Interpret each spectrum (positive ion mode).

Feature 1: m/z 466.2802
(81.0701,4.6) <C6H9+>
(83.0495,2.9)
(84.0446,13.6) <C4H6NO+>
(85.0649,3.8)
(93.0700,3.2)
(95.0856,3.3)
(102.0551,17.7) <C4H8NO2+>
(105.0701,3.1)
(107.0856,5.0) <C8H11+>
(119.0857,5.3) <C9H11+>
(121.1013,3.8)
(124.0760,9.5) <C7H10NO+>
(125.0600,5.1) <C7H9O2+>
(128.0707,3.2)
(133.1015,4.0)
(135.0806,4.0)
(142.0864,8.9) <C7H12NO2+>
(143.0857,2.9)
(145.1011,3.3)
(157.1014,3.3)
(159.1169,3.0)
(171.1172,3.0)
(173.0963,2.9)
(222.1493,4.5) <C13H20NO2+>
(228.2326,14.8) <C14H30NO+>
(234.1492,10.9) <C14H20NO2+>
(272.2589,7.5) <C16H34NO2+>
(316.2832,2.9)
(339.1956,3.2)
(385.2017,5.5) <C23H29O5+ (C2H11NO2 lost)>
(403.2172,3.7)
(413.1921,5.6)
(431.2067,9.1)
(448.2700,100.0) <C25H38NO6+ (H2O lost)>
(449.2218,4.7)
(466.2808,68.3) <C25H40NO7+ precursor>
Interpretation: Ion formula C25H40NO7+; adduct and structure open. Estimated probability 1.00. tR 461 s.

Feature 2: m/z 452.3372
(81.0701,5.4) <C6H9+>
(93.0699,7.3) <C7H9+>
(95.0856,12.6) <C7H11+>
(105.0701,4.3) <C8H9+>
(107.0856,6.9) <C8H11+>
(109.1014,4.7) <C8H13+>
(113.0961,5.7) <C7H13O+>
(115.0755,31.0) <C6H11O2+>
(119.0857,5.9) <C9H11+>
(121.1013,5.8) <C9H13+>
(123.0807,4.4) <C8H11O+>
(129.0183,46.5) <C5H5O4+>
(133.1013,5.0) <C10H13+>
(135.0804,4.8) <C9H11O+>
(142.0867,6.2) <C7H12NO2+>
(145.1011,5.2) <C11H13+>
(147.1164,4.9) <C11H15+>
(157.0133,7.2) <C6H5O5+>
(159.1168,5.8) <C12H15+>
(161.0959,4.0) <C11H13O+>
(185.0811,24.1) <C9H13O4+>
(217.0343,6.1)
(243.0847,4.2)
(322.2386,6.0) <C19H32NO3+>
(343.1913,4.2)
(353.1753,4.8)
(371.1857,8.8)
(389.1970,7.5)
(399.1728,5.5)
(399.2232,6.2)
(416.3166,10.5) <C26H42NO3+ (2 H2O lost)>
(417.1872,15.3)
(417.2334,4.5)
(434.3270,14.4) <C26H44NO4+ (H2O lost)>
(435.2010,10.7)
(452.3378,100.0) <C26H46NO5+ precursor>
Interpretation: Ion formula C26H46NO5+; adduct and structure open. Estimated probability 0.99. tR 459 s.

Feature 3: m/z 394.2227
(81.0701,11.7) <C6H9+>
(87.0442,100.0) <C4H7O2+>
(95.0856,12.6) <C7H11+>
(101.0598,58.9) <C5H9O2+>
(107.0856,13.5) <C8H11+>
(109.0648,12.2) <C7H9O+>
(109.1011,10.9) <C8H13+>
(119.0704,59.4) <C5H11O3+>
(119.0847,11.7) <C9H11+>
(120.0557,21.6)
(133.1012,10.5) <C10H13+>
(149.0238,11.7) <C8H5O3+>
(155.0704,92.9) <C8H11O3+>
(156.0325,24.8)
(161.0961,15.5) <C11H13O+>
(173.0814,41.1) <C8H13O4+>
(187.0966,15.1) <C9H15O4+>
(191.0912,10.8) <C8H15O5+>
(205.1069,41.2) <C9H17O5+>
(234.0757,14.6) <C12H12NO4+>
(259.1169,22.3)
(285.1852,11.5) <C19H25O2+>
(291.1449,17.1)
(295.1698,13.5) <C20H23O2+ (CH9NO4 lost)>
(299.1649,12.9) <C19H23O3+ (C2H9NO3 lost)>
(313.1438,15.9) <C19H21O4+ (C2H11NO2 lost)>
(313.1804,32.6) <C20H25O3+ (CH7NO3 lost)>
(317.1757,10.9) <C19H25O4+ (C2H7NO2 lost)>
(331.1544,18.9) <C19H23O5+ (C2H9NO lost)>
(331.1911,31.7) <C20H27O4+ (CH5NO2 lost)>
(341.1758,26.9) <C21H25O4+ (2 H2O + NH3 lost)>
(359.1483,25.2)
(359.1859,49.1) <C21H27O5+ (H2O + NH3 lost)>
(377.1592,34.6)
(377.1969,36.6) <C21H29O6+ (NH3 lost)>
(394.2237,11.0) <C21H32NO6+ precursor>
Interpretation: C21H32NO6+; most likely C21H28O6 as [M+NH4]+. No structure assigned. Estimated probability 0.98. tR 458 s.

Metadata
Source given for the study: environmental samples
MS platform: Q Exactive
Study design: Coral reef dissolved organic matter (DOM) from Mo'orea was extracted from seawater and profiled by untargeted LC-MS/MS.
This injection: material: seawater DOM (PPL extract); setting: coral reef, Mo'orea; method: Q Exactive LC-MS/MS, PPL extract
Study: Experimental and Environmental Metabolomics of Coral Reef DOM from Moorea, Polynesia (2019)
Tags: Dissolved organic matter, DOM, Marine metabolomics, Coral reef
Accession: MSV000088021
